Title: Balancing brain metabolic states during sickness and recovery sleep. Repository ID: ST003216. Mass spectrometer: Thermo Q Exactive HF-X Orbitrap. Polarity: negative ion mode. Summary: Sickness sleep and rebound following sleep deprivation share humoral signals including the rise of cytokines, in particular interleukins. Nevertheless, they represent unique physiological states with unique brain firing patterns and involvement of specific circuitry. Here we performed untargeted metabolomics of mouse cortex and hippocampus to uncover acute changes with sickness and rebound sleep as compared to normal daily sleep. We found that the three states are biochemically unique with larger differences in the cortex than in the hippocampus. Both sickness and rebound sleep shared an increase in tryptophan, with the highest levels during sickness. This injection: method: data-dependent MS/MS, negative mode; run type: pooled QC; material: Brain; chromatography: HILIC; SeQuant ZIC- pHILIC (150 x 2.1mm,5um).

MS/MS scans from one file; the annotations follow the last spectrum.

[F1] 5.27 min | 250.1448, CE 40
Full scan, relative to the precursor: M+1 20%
Very strong, > 60 %: 250.145 [precursor]
Medium, 5–25 %: 178.051 [C9H8NO3- loss of C5H12],179.059 [C9H9NO3-•]
Weak, ≤ 5 %: 53.939,98.948,148.157,205.123 [C13H17O2- loss of CH3NO],218.119 [C13H16NO2- loss of CH4O],233.859,234.114 [C13H16NO3- loss of CH4]
[F2] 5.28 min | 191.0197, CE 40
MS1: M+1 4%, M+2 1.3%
Very strong, > 60 %: 129.019 [C5H5O4- loss of CH2O3]
Strong, 25–60 %: 57.034 [C3H5O-],71.014 [C3H3O2-],99.009 [C4H3O3- loss of C2H4O4]
Medium, 5–25 %: 67.019,85.029 [C4H5O2-],99.925,191.019 [precursor]
Weak, ≤ 5 %: 73.030 [C3H5O2-],101.024 [C4H5O3- loss of C2H2O4],114.931,177.080
[F3] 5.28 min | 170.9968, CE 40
Very strong, > 60 %: 96.960 [HO4S- loss of C3H6O2],170.997 [precursor]
Strong, 25–60 %: 127.076
Medium, 5–25 %: 59.014 [C2H3O2-],127.113,153.092
Weak, ≤ 5 %: 99.045,109.066,141.128
[F4] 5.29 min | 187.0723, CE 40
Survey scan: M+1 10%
Very strong, > 60 %: 58.030 [C2H4NO-],125.072 [C6H9N2O- loss of CH2O3],127.051 [C5H7N2O2- loss of C2H4O2],145.062 [C5H9N2O3- loss of C2H2O],187.073 [precursor]
Strong, 25–60 %: 169.062 [C7H9N2O3- loss of H2O]
Medium, 5–25 %: 84.046 [C4H6NO-],99.925,101.072 [C4H9N2O- loss of C3H2O3],109.041 [C5H5N2O- loss of C2H6O3],125.097,128.035 [C5H6NO3- loss of C2H5NO],143.071,143.083 [C6H11N2O2- loss of CO2]
Weak, ≤ 5 %: 125.036,160.050,173.932,179.182
[F5] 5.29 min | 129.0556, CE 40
Very strong, > 60 %: 57.034 [C3H5O- loss of C3H4O2],67.019 [C4H3O- loss of C2H6O2]
Strong, 25–60 %: 85.030 [C4H5O2- loss of C2H4O],129.056 [precursor]
Medium, 5–25 %: 55.018 [C3H3O- loss of C3H6O2],59.013 [C2H3O2- loss of C4H6O],118.058
[F6] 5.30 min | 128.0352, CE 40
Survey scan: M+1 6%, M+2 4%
Very strong, > 60 %: 128.035 [precursor]
Weak, ≤ 5 %: 57.034 [C3H5O- loss of C2HNO2],67.019 [C4H3O- loss of CH3NO2],82.029 [C4H4NO- loss of CH2O2],106.972
[F7] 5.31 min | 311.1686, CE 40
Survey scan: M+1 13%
Very strong, > 60 %: 311.169 [precursor]
Strong, 25–60 %: 183.012 [C8H7O3S-]
Weak, ≤ 5 %: 122.082,184.020,197.029
[F8] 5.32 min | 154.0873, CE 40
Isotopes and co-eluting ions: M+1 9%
Very strong, > 60 %: 154.087 [precursor]
Weak, ≤ 5 %: 51.936,58.030 [C2H4NO- loss of C6H8O],66.035 [C4H4N- loss of C4H8O2],127.076 [C7H11O2- loss of HCN],136.077 [C8H10NO- loss of H2O]
[F9] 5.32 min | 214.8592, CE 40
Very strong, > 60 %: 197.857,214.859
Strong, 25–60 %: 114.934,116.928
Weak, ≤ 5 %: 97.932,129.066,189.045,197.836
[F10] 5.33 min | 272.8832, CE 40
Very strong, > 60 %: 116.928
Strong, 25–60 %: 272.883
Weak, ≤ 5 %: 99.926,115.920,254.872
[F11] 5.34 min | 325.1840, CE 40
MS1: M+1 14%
Very strong, > 60 %: 325.185 [precursor]
Strong, 25–60 %: 183.012 [C8H7O3S-]
Medium, 5–25 %: 197.028 [C9H9O3S-]
Weak, ≤ 5 %: 56.901,184.020 [C8H8O3S-•]
[F12] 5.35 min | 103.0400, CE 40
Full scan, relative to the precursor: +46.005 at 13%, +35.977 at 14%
Very strong, > 60 %: 57.034 [C3H5O- loss of CH2O2],59.025,103.040 [precursor]
Strong, 25–60 %: 59.013 [C2H3O2- loss of C2H4O]
Medium, 5–25 %: 61.914

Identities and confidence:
F1 (250.1448): Likely formula C14H21NO3 ([M-H]-, ion C14H20NO3-).
F2 (191.0197): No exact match. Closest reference: Hydroxycitric acid lactone, O=C1CC(O)(C(=O)O)C(C(=O)O)O1 ([M-H]- 189.0041), shifted by +2.0157 (+H2). That gives C6H8O7 ([M-H]-). Treat the relationship as a lead only.
F3 (170.9968): The ion is C3H7O6S-.
F4 (187.0723): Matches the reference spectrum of Aceglutamide. Formula C7H12N2O4, ion [M-H]-, structure CC(=O)NC(CCC(N)=O)C(=O)O.
F5 (129.0556): The ion is C6H9O3-.
F6 (128.0352): The ion is C5H6NO3-.
F7 (311.1686): Likely formula C17H28O3S ([M-H]-, ion C17H27O3S-). Likely class: Benzene and substituted derivatives.
Candidates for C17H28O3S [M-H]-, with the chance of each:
- 4-undecan-3-ylbenzenesulfonic acid, CCCCCCCCC(CC)c1ccc(S(=O)(=O)O)cc1 0.13
- 4-undecan-6-ylbenzenesulfonic acid, CCCCCC(CCCCC)c1ccc(S(=O)(=O)O)cc1 0.11
- C11-LAS, CCCCCCC(CCCC)c1ccc(S(=O)(=O)O)cc1 0.07
- 4-undecan-2-ylbenzenesulfonic acid, CCCCCCCCCC(C)c1ccc(S(=O)(=O)O)cc1 0.07
- other 0.62
F8 (154.0873): Likely formula C8H13NO2 ([M-H]-, ion C8H12NO2-).
F9 (214.8592): No confident match or formula.
F10 (272.8832): No confident match or formula.
F11 (325.1840): Likely formula C18H30O3S ([M-H]-, ion C18H29O3S-). Likely class: Benzene and substituted derivatives.
Candidates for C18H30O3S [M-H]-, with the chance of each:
- 4-dodecan-3-ylbenzenesulfonic acid, CCCCCCCCCC(CC)c1ccc(S(=O)(=O)O)cc1 0.09
- 4-dodecan-6-ylbenzenesulfonic acid, CCCCCCC(CCCCC)c1ccc(S(=O)(=O)O)cc1 0.09
- 4-dodecan-2-ylbenzenesulfonic acid, CCCCCCCCCCC(C)c1ccc(S(=O)(=O)O)cc1 0.06
- Dodecylbenzenesulfonic acid, CCCCCCCCCCCCc1ccc(S(=O)(=O)O)cc1 0.05
- other 0.71
F12 (103.0400): The ion is C4H7O3-.
